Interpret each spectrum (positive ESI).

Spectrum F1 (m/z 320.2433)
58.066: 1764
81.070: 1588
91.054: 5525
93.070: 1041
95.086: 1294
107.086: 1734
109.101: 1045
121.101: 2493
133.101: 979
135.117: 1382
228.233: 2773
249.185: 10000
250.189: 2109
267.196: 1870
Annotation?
The ion is C16H34NO5+. Estimated probability 0.99. Elutes at 227 s.
Peaks: m/z 267.196 C16H27O3+; m/z 249.185 C16H25O2+; m/z 228.233 C14H30NO+; m/z 135.117 C10H15+; m/z 133.101 C10H13+; m/z 109.101 C8H13+; m/z 107.086 C8H11+; m/z 95.086 C7H11+; m/z 93.070 C7H9+; m/z 91.054 C7H7+; m/z 81.070 C6H9+

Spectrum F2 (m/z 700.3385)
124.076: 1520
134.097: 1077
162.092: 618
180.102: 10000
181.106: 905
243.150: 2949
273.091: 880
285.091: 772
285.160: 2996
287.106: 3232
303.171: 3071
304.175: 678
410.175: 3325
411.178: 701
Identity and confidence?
Likely formula C35H49N5O8S ([M+H]+, ion C35H50N5O8S+). Estimated probability 0.93. Elutes at 214 s.
Peaks: m/z 410.175 C19H28N3O5S+; m/z 303.171 C17H23N2O3+; m/z 243.150 C15H19N2O+; m/z 180.102 C10H14NO2+; m/z 162.092 C10H12NO+; m/z 134.097 C9H12N+; m/z 124.076 C7H10NO+
Candidates for C35H49N5O8S [M+H]+, with the chance of each: CCC1=C(C)C(Cc2[nH]c(Cc3[nH]c(CC4NC(=O)C(C)=C4CC)c(C)c3CCC(=O)O)c(CCC(=O)NCCS(=O)(=O)O)c2C)NC1=O (in silico), p=0.06; CCC1=C(C)C(Cc2[nH]c(Cc3[nH]c(CC4NC(=O)C(C)=C4CC)c(C)c3CCC(=O)NCCS(=O)(=O)O)c(CCC(=O)O)c2C)NC1=O (in silico), p=0.05; other, p=0.89

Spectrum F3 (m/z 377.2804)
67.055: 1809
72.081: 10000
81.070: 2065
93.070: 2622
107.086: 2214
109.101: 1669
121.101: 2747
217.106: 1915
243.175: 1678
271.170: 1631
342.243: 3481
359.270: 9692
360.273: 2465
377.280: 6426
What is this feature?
Likely formula C22H36N2O3 ([M+H]+, ion C22H37N2O3+). Estimated probability 0.94. Elutes at 217 s.
Peaks: m/z 377.280 precursor; m/z 359.270 C22H35N2O2+; m/z 342.243 C22H32NO2+; m/z 243.175 C17H23O+; m/z 109.101 C8H13+; m/z 107.086 C8H11+; m/z 93.070 C7H9+; m/z 81.070 C6H9+; m/z 72.081 C4H10N+; m/z 67.055 C5H7+

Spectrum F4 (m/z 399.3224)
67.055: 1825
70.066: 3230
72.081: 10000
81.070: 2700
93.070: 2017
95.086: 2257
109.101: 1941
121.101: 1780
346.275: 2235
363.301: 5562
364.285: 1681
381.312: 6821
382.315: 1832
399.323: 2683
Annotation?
Likely formula C22H42N2O4 ([M+H]+, ion C22H43N2O4+). Estimated probability 0.90. Elutes at 208 s.
Peaks: m/z 399.323 precursor; m/z 381.312 C22H41N2O3+; m/z 364.285 C22H38NO3+; m/z 363.301 C22H39N2O2+; m/z 346.275 C22H36NO2+; m/z 109.101 C8H13+; m/z 95.086 C7H11+; m/z 93.070 C7H9+; m/z 81.070 C6H9+; m/z 72.081 C4H10N+; m/z 70.066 C4H8N+; m/z 67.055 C5H7+

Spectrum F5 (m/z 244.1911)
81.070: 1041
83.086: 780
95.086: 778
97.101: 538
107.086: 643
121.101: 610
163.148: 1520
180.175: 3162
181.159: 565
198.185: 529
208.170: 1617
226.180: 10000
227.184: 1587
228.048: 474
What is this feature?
Likely formula C13H25NO3 ([M+H]+, ion C13H26NO3+). Estimated probability 0.98. Elutes at 220 s.
Peaks: m/z 226.180 C13H24NO2+; m/z 208.170 C13H22NO+; m/z 198.185 C12H24NO+; m/z 181.159 C12H21O+; m/z 180.175 C12H22N+; m/z 163.148 C12H19+; m/z 107.086 C8H11+; m/z 97.101 C7H13+; m/z 95.086 C7H11+; m/z 83.086 C6H11+; m/z 81.070 C6H9+
Candidates for C13H25NO3 [M+H]+, with the chance of each: 13-amino-13-oxotridecanoic acid, NC(=O)CCCCCCCCCCCC(=O)O (in silico), p=0.21; other, p=0.79

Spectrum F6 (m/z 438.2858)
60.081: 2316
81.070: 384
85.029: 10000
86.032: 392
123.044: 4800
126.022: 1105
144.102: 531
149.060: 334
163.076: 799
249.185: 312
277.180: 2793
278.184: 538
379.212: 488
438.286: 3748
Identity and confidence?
[M+H]+ of CAR 17:4;O2, C24H39NO6 (rule-based lipid annotation). The places of the oxygens and of any double bond are not determined. Elutes at 216 s.
Peaks: m/z 438.286 precursor; m/z 379.212 C21H31O6+; m/z 277.180 C17H25O3+; m/z 163.076 C10H11O2+; m/z 144.102 C7H14NO2+; m/z 123.044 C7H7O2+; m/z 85.029 C4H5O2+; m/z 60.081 C3H10N+

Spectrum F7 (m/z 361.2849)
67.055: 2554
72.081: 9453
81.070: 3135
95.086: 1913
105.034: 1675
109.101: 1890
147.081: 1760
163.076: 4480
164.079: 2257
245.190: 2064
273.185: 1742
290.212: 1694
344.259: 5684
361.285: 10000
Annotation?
Best ion formula, uncertain: C22H37N2O2+. Estimated probability 0.52. Elutes at 228 s.
Peaks: m/z 361.285 precursor; m/z 344.259 C22H34NO2+; m/z 290.212 C18H28NO2+; m/z 273.185 C18H25O2+; m/z 245.190 C17H25O+; m/z 163.076 C10H11O2+; m/z 147.081 C10H11O+; m/z 109.101 C8H13+; m/z 105.034 C7H5O+; m/z 95.086 C7H11+; m/z 81.070 C6H9+; m/z 72.081 C4H10N+; m/z 67.055 C5H7+

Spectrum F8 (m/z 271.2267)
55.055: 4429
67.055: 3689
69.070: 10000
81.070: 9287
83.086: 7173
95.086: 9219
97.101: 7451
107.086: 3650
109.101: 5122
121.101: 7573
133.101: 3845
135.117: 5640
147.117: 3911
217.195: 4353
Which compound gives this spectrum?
The ion is C16H31O3+. Estimated probability 1.00. Elutes at 229 s.
Peaks: m/z 217.195 C16H25+; m/z 147.117 C11H15+; m/z 135.117 C10H15+; m/z 133.101 C10H13+; m/z 109.101 C8H13+; m/z 107.086 C8H11+; m/z 97.101 C7H13+; m/z 95.086 C7H11+; m/z 83.086 C6H11+; m/z 81.070 C6H9+; m/z 69.070 C5H9+; m/z 67.055 C5H7+; m/z 55.055 C4H7+

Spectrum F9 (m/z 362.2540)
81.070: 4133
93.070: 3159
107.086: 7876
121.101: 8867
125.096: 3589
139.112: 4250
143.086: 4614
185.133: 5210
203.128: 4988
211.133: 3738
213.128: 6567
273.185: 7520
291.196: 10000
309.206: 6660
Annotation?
The ion is C18H36NO6+. Estimated probability 1.00. Elutes at 210 s.
Peaks: m/z 309.206 C18H29O4+; m/z 291.196 C18H27O3+; m/z 273.185 C18H25O2+; m/z 203.128 C10H19O4+; m/z 185.133 C14H17+; m/z 143.086 C11H11+; m/z 139.112 C9H15O+; m/z 125.096 C8H13O+; m/z 107.086 C8H11+; m/z 93.070 C7H9+; m/z 81.070 C6H9+

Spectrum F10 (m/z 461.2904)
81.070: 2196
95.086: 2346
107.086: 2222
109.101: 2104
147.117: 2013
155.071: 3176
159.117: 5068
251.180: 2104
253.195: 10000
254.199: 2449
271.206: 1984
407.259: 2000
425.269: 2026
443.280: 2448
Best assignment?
The ion is C27H41O6+. Estimated probability 0.99. Elutes at 222 s.
Peaks: m/z 443.280 C27H39O5+; m/z 425.269 C27H37O4+; m/z 407.259 C27H35O3+; m/z 271.206 C19H27O+; m/z 253.195 C19H25+; m/z 251.180 C19H23+; m/z 159.117 C12H15+; m/z 155.071 C8H11O3+; m/z 147.117 C11H15+; m/z 109.101 C8H13+; m/z 107.086 C8H11+; m/z 95.086 C7H11+; m/z 81.070 C6H9+

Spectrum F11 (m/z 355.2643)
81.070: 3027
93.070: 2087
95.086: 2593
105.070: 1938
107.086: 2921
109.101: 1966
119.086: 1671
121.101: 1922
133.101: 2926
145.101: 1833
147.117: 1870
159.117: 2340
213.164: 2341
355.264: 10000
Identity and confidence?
The ion is C24H35O2+. Possibly formed in the source. Estimated probability 1.00. Elutes at 219 s.
Peaks: m/z 355.264 precursor; m/z 213.164 C16H21+; m/z 159.117 C12H15+; m/z 147.117 C11H15+; m/z 145.101 C11H13+; m/z 133.101 C10H13+; m/z 119.086 C9H11+; m/z 109.101 C8H13+; m/z 107.086 C8H11+; m/z 105.070 C8H9+; m/z 95.086 C7H11+; m/z 93.070 C7H9+; m/z 81.070 C6H9+

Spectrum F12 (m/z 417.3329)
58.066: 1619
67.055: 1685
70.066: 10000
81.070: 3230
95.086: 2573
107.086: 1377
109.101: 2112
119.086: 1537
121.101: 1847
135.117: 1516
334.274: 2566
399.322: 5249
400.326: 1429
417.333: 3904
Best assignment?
Best ion formula, uncertain: C22H45N2O5+. This ion alone may not settle the call. Estimated probability 0.85. Elutes at 216 s.
Peaks: m/z 417.333 precursor; m/z 399.322 C22H43N2O4+; m/z 334.274 C21H36NO2+; m/z 135.117 C10H15+; m/z 119.086 C9H11+; m/z 109.101 C8H13+; m/z 107.086 C8H11+; m/z 95.086 C7H11+; m/z 81.070 C6H9+; m/z 70.066 C4H8N+; m/z 67.055 C5H7+; m/z 58.066 C3H8N+

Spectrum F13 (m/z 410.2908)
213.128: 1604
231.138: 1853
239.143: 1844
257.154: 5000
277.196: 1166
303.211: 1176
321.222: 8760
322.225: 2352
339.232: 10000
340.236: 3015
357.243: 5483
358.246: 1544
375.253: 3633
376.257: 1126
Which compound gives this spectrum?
Likely formula C23H36O5 ([M+NH4]+, ion C23H40NO5+). Estimated probability 0.95. Elutes at 216 s.
Peaks: m/z 375.253 C23H35O4+; m/z 357.243 C23H33O3+; m/z 339.232 C23H31O2+; m/z 321.222 C23H29O+; m/z 277.196 C21H25+; m/z 213.128 C15H17O+
Candidates for C23H36O5 [M+NH4]+, with the chance of each: CC(CC(=O)O)C1CCC2C3C(=O)CC4CC(O)CCC4(C)C3CC(O)C12C, p=0.48; CC12CCC(O)CC1CC(=O)C1C2CC(O)C2(C)C(CCCC(=O)O)CCC12, p=0.05; CC(CCC(=O)O)C1CCC2C3C(O)CC4CC(O)CCC4(C)C3CC3OC312, p=0.04; other, p=0.43

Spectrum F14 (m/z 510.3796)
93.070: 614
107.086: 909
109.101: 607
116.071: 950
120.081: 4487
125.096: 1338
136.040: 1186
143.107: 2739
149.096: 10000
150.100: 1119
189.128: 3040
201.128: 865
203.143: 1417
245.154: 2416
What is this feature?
Best ion formula, uncertain: C29H52NO6+. Estimated probability 0.78. Elutes at 223 s.
Peaks: m/z 245.154 C16H21O2+; m/z 203.143 C14H19O+; m/z 201.128 C14H17O+; m/z 189.128 C13H17O+; m/z 149.096 C10H13O+; m/z 143.107 C8H15O2+; m/z 125.096 C8H13O+; m/z 109.101 C8H13+; m/z 107.086 C8H11+; m/z 93.070 C7H9+

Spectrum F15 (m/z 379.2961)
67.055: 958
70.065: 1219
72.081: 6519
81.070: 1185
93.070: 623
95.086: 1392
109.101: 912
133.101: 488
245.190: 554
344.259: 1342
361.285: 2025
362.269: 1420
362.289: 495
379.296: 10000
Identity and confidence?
Likely formula C22H38N2O3 ([M+H]+, ion C22H39N2O3+). Estimated probability 0.84. Elutes at 225 s.
Peaks: m/z 379.296 precursor; m/z 362.269 C22H36NO3+; m/z 361.285 C22H37N2O2+; m/z 344.259 C22H34NO2+; m/z 245.190 C17H25O+; m/z 133.101 C10H13+; m/z 109.101 C8H13+; m/z 95.086 C7H11+; m/z 93.070 C7H9+; m/z 81.070 C6H9+; m/z 72.081 C4H10N+; m/z 70.065 C4H8N+; m/z 67.055 C5H7+

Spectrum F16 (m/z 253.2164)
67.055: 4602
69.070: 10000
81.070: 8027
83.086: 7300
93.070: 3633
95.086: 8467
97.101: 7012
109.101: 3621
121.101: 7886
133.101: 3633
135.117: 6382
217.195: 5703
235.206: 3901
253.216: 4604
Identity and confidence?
The ion is C16H29O2+. Class: Fatty Acyls. Estimated probability 1.00. Elutes at 229 s.
Peaks: m/z 253.216 precursor; m/z 235.206 C16H27O+; m/z 217.195 C16H25+; m/z 135.117 C10H15+; m/z 133.101 C10H13+; m/z 109.101 C8H13+; m/z 97.101 C7H13+; m/z 95.086 C7H11+; m/z 93.070 C7H9+; m/z 83.086 C6H11+; m/z 81.070 C6H9+; m/z 69.070 C5H9+; m/z 67.055 C5H7+

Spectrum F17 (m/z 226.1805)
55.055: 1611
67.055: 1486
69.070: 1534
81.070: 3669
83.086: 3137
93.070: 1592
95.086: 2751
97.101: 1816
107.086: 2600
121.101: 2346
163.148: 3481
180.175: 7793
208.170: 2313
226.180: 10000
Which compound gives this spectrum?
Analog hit: FA 13:1;O2 | [M+H-H2O]+ | delta -0.9840 | +HN -O. That gives C13H24NO2+. Treat the relationship as a lead only. Elutes at 220 s.
Peaks: m/z 226.180 precursor; m/z 180.175 C12H22N+; m/z 163.148 C12H19+; m/z 107.086 C8H11+; m/z 97.101 C7H13+; m/z 95.086 C7H11+; m/z 93.070 C7H9+; m/z 83.086 C6H11+; m/z 81.070 C6H9+; m/z 69.070 C5H9+; m/z 67.055 C5H7+; m/z 55.055 C4H7+

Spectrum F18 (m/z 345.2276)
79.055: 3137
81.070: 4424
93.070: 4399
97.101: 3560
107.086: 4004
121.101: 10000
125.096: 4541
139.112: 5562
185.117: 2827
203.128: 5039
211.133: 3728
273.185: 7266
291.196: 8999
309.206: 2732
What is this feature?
Likely formula C18H32O6 ([M+H]+, ion C18H33O6+). Estimated probability 0.98. Elutes at 210 s.
Peaks: m/z 309.206 C18H29O4+; m/z 291.196 C18H27O3+; m/z 273.185 C18H25O2+; m/z 211.133 C12H19O3+; m/z 203.128 C10H19O4+; m/z 185.117 C10H17O3+; m/z 139.112 C9H15O+; m/z 125.096 C8H13O+; m/z 107.086 C8H11+; m/z 97.101 C7H13+; m/z 93.070 C7H9+; m/z 81.070 C6H9+; m/z 79.055 C6H7+
Candidates for C18H32O6 [M+H]+, with the chance of each: delta14-9-PhytoF, CCC(O)C=CC(O)C1CC(O)C(CCCCCCCC(=O)O)O1, p=0.13; FA 18:2+4O, CCC(O)C1CC(O)C(C=CC(O)CCCCCCCC(=O)O)O1, p=0.08; delta10-13-PhytoF, CCC1OC(C(O)C=CC(O)CCCCCCCC(=O)O)CC1O, p=0.06; delta14-10-PhytoF, CCC(O)C=CC1OC(C(O)CCCCCCCC(=O)O)CC1O, p=0.04; other, p=0.69

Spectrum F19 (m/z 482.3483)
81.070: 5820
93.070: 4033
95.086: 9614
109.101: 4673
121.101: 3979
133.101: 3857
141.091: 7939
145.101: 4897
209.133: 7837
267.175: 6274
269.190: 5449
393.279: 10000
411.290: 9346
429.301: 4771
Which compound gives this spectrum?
The ion is C27H48NO6+. Estimated probability 0.98. Elutes at 221 s.
Peaks: m/z 429.301 C27H41O4+; m/z 411.290 C27H39O3+; m/z 393.279 C27H37O2+; m/z 209.133 C16H17+; m/z 145.101 C11H13+; m/z 141.091 C8H13O2+; m/z 133.101 C10H13+; m/z 109.101 C8H13+; m/z 95.086 C7H11+; m/z 93.070 C7H9+; m/z 81.070 C6H9+

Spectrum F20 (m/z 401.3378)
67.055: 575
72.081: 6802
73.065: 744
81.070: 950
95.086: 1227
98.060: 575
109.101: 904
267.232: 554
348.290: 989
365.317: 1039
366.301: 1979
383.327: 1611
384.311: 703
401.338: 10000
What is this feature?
Likely formula C22H44N2O4 ([M+H]+, ion C22H45N2O4+). Estimated probability 0.97. Elutes at 213 s.
Peaks: m/z 401.338 precursor; m/z 384.311 C22H42NO4+; m/z 383.327 C22H43N2O3+; m/z 366.301 C22H40NO3+; m/z 365.317 C22H41N2O2+; m/z 348.290 C22H38NO2+; m/z 267.232 C17H31O2+; m/z 109.101 C8H13+; m/z 98.060 C5H8NO+; m/z 95.086 C7H11+; m/z 81.070 C6H9+; m/z 73.065 C4H9O+; m/z 72.081 C4H10N+; m/z 67.055 C5H7+

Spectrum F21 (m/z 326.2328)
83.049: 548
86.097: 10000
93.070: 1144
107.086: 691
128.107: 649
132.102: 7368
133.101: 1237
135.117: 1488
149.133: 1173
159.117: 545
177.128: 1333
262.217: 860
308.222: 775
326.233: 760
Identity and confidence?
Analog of 3-hydroxylauroyl leucine (CCCCCCCCCC(O)CC(=O)NC(CC(C)C)C(=O)O); mass difference -4.0313, -H4. That gives C18H31NO4 ([M+H]+). Suggests four fewer hydrogens (two more double bonds or rings). The link is tentative. Elutes at 229 s.
Peaks: m/z 326.233 precursor; m/z 308.222 C18H30NO3+; m/z 262.217 C17H28NO+; m/z 177.128 C12H17O+; m/z 159.117 C12H15+; m/z 132.102 C6H14NO2+; m/z 107.086 C8H11+; m/z 93.070 C7H9+; m/z 86.097 C5H12N+

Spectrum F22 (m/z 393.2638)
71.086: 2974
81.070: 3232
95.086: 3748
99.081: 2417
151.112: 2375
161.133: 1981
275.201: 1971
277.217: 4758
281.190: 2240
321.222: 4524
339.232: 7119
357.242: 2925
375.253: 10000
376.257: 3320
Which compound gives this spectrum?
The ion is C23H37O5+. Estimated probability 0.99. Elutes at 218 s.
Peaks: m/z 375.253 C23H35O4+; m/z 357.242 C23H33O3+; m/z 339.232 C23H31O2+; m/z 321.222 C23H29O+; m/z 281.190 C20H25O+; m/z 277.217 C18H29O2+; m/z 275.201 C18H27O2+; m/z 161.133 C12H17+; m/z 151.112 C10H15O+; m/z 99.081 C6H11O+; m/z 95.086 C7H11+; m/z 81.070 C6H9+; m/z 71.086 C5H11+

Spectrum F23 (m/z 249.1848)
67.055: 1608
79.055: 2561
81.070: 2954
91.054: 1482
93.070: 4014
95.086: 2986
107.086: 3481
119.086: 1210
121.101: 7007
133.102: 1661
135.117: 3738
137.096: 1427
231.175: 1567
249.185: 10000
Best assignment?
The ion is C16H25O2+. Estimated probability 1.00. Elutes at 226 s.
Peaks: m/z 249.185 precursor; m/z 231.175 C16H23O+; m/z 137.096 C9H13O+; m/z 135.117 C10H15+; m/z 133.102 C10H13+; m/z 119.086 C9H11+; m/z 107.086 C8H11+; m/z 95.086 C7H11+; m/z 93.070 C7H9+; m/z 91.054 C7H7+; m/z 81.070 C6H9+; m/z 79.055 C6H7+; m/z 67.055 C5H7+

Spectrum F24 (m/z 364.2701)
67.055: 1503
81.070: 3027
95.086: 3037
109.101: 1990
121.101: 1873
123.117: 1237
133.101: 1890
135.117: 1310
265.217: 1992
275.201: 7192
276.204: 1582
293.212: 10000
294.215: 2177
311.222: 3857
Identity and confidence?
Likely formula C18H34O6 ([M+NH4]+, ion C18H38NO6+). Estimated probability 0.97. Elutes at 219 s.
Peaks: m/z 311.222 C18H31O4+; m/z 293.212 C18H29O3+; m/z 275.201 C18H27O2+; m/z 265.217 C17H29O2+; m/z 135.117 C10H15+; m/z 133.101 C10H13+; m/z 123.117 C9H15+; m/z 109.101 C8H13+; m/z 95.086 C7H11+; m/z 81.070 C6H9+; m/z 67.055 C5H7+
Candidates for C18H34O6 [M+NH4]+, with the chance of each: Phloionic acid, O=C(O)CCCCCCCC(O)C(O)CCCCCCCC(=O)O, p=0.46; other, p=0.54

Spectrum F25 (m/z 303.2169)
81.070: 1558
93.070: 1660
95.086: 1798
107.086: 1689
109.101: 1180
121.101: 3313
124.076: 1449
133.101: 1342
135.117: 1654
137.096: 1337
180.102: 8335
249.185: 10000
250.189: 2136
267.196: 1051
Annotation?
Likely formula C16H30O5 ([M+H]+, ion C16H31O5+). Estimated probability 0.97. Elutes at 226 s.
Peaks: m/z 267.196 C16H27O3+; m/z 249.185 C16H25O2+; m/z 137.096 C9H13O+; m/z 135.117 C10H15+; m/z 133.101 C10H13+; m/z 109.101 C8H13+; m/z 107.086 C8H11+; m/z 95.086 C7H11+; m/z 93.070 C7H9+; m/z 81.070 C6H9+

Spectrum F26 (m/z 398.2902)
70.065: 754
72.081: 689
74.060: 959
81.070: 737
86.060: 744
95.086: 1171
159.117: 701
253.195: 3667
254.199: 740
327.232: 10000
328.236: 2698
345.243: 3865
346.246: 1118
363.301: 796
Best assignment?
Likely formula C22H36O5 ([M+NH4]+, ion C22H40NO5+). Class: Steroids and steroid derivatives. Estimated probability 0.98. Elutes at 228 s.
Peaks: m/z 345.243 C22H33O3+; m/z 327.232 C22H31O2+; m/z 253.195 C19H25+; m/z 159.117 C12H15+; m/z 95.086 C7H11+; m/z 81.070 C6H9+
Candidates for C22H36O5 [M+NH4]+, with the chance of each: Bisnorcholic acid, CC(C(=O)O)C1CCC2C3C(O)CC4CC(O)CCC4(C)C3CC(O)C12C, p=0.19; Dinoravicholic acid, CC(C(=O)O)C1C(O)CC2C3C(O)CC4CC(O)CCC4(C)C3CCC21C, p=0.05; CC12CCC(O)CC1CC(O)C1C3CCC(CCCC(=O)O)C3C(O)CC12, p=0.05; Dinorhyocholic acid, CC(C(=O)O)C1CCC2C3C(O)C(O)C4CC(O)CCC4(C)C3CCC12C, p=0.03; CC(C(=O)O)C1CCC2C3CCC4CC(O)(O)CCC4(C)C3CC(O)C12C, p=0.03; other, p=0.65

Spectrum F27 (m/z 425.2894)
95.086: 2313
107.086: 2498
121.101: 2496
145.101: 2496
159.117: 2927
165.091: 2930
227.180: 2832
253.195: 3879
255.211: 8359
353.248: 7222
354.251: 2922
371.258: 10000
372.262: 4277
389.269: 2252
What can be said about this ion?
Likely formula C24H40O6 ([M+H]+, ion C24H41O6+). Estimated probability 0.74. Elutes at 213 s.
Peaks: m/z 389.269 C24H37O4+; m/z 371.258 C24H35O3+; m/z 353.248 C24H33O2+; m/z 227.180 C17H23+; m/z 165.091 C10H13O2+; m/z 159.117 C12H15+; m/z 145.101 C11H13+; m/z 107.086 C8H11+; m/z 95.086 C7H11+

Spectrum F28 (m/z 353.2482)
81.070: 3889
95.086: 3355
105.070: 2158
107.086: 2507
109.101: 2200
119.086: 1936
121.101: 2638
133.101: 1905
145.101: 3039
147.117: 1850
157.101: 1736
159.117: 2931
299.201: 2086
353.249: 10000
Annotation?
Formula only (level 4): ion C24H33O2+; adduct uncertain. Elutes at 223 s.
Peaks: m/z 353.249 precursor; m/z 299.201 C20H27O2+; m/z 159.117 C12H15+; m/z 157.101 C12H13+; m/z 147.117 C11H15+; m/z 145.101 C11H13+; m/z 133.101 C10H13+; m/z 119.086 C9H11+; m/z 109.101 C8H13+; m/z 107.086 C8H11+; m/z 105.070 C8H9+; m/z 95.086 C7H11+; m/z 81.070 C6H9+

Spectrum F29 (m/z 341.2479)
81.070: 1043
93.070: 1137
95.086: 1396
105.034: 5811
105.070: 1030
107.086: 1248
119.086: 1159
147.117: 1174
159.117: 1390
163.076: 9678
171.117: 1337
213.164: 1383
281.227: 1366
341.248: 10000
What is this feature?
The ion is C23H33O2+. Class: Steroids and steroid derivatives. Estimated probability 1.00. Elutes at 231 s.
Peaks: m/z 341.248 precursor; m/z 281.227 C21H29+; m/z 213.164 C16H21+; m/z 171.117 C13H15+; m/z 163.076 C10H11O2+; m/z 159.117 C12H15+; m/z 147.117 C11H15+; m/z 119.086 C9H11+; m/z 107.086 C8H11+; m/z 105.070 C8H9+; m/z 105.034 C7H5O+; m/z 95.086 C7H11+; m/z 93.070 C7H9+; m/z 81.070 C6H9+

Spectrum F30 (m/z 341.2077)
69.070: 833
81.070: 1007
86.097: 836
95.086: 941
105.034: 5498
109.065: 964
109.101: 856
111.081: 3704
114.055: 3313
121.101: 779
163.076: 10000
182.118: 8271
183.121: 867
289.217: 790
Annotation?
Ion C17H29N2O5+; neutral C17H28N2O5, RDBE 5; structure open. Elutes at 209 s.
Peaks: m/z 182.118 C10H16NO2+; m/z 163.076 C10H11O2+; m/z 114.055 C5H8NO2+; m/z 111.081 C7H11O+; m/z 109.101 C8H13+; m/z 109.065 C7H9O+; m/z 105.034 C7H5O+; m/z 95.086 C7H11+; m/z 86.097 C5H12N+; m/z 81.070 C6H9+; m/z 69.070 C5H9+

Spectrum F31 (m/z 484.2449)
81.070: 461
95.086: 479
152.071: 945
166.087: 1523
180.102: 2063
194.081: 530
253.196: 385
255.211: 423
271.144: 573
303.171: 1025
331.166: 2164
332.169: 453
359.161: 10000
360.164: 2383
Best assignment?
Likely formula C26H33N3O6 ([M+H]+, ion C26H34N3O6+). Estimated probability 0.91. Elutes at 215 s.
Peaks: m/z 359.161 C19H23N2O5+; m/z 331.166 C18H23N2O4+; m/z 303.171 C17H23N2O3+; m/z 271.144 C16H19N2O2+; m/z 255.211 C19H27+; m/z 194.081 C10H12NO3+; m/z 180.102 C10H14NO2+; m/z 166.087 C9H12NO2+; m/z 152.071 C8H10NO2+; m/z 95.086 C7H11+; m/z 81.070 C6H9+

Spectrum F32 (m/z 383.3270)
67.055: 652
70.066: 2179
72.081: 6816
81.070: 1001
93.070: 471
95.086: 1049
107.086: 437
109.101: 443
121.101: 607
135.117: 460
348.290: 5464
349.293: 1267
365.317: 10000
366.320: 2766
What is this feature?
Likely formula C22H42N2O3 ([M+H]+, ion C22H43N2O3+). Estimated probability 0.97. Elutes at 230 s.
Peaks: m/z 365.317 C22H41N2O2+; m/z 348.290 C22H38NO2+; m/z 135.117 C10H15+; m/z 109.101 C8H13+; m/z 107.086 C8H11+; m/z 95.086 C7H11+; m/z 93.070 C7H9+; m/z 81.070 C6H9+; m/z 72.081 C4H10N+; m/z 70.066 C4H8N+; m/z 67.055 C5H7+

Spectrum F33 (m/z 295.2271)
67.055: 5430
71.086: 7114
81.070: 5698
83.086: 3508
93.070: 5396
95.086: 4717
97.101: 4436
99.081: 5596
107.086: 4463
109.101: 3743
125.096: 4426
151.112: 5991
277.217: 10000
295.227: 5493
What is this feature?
The ion is C18H31O3+. Estimated probability 1.00. Elutes at 223 s.
Peaks: m/z 295.227 precursor; m/z 277.217 C18H29O2+; m/z 151.112 C10H15O+; m/z 125.096 C8H13O+; m/z 109.101 C8H13+; m/z 107.086 C8H11+; m/z 99.081 C6H11O+; m/z 97.101 C7H13+; m/z 95.086 C7H11+; m/z 93.070 C7H9+; m/z 83.086 C6H11+; m/z 81.070 C6H9+; m/z 71.086 C5H11+; m/z 67.055 C5H7+

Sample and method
Organism or sample type: Mus musculus
Mass spectrometer: Q Exactive
Study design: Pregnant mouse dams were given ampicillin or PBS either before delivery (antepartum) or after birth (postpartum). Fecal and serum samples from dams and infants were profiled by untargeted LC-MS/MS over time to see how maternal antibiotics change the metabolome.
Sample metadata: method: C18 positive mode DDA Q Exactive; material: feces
Project: Maternal Infant Mouse Antibiotics
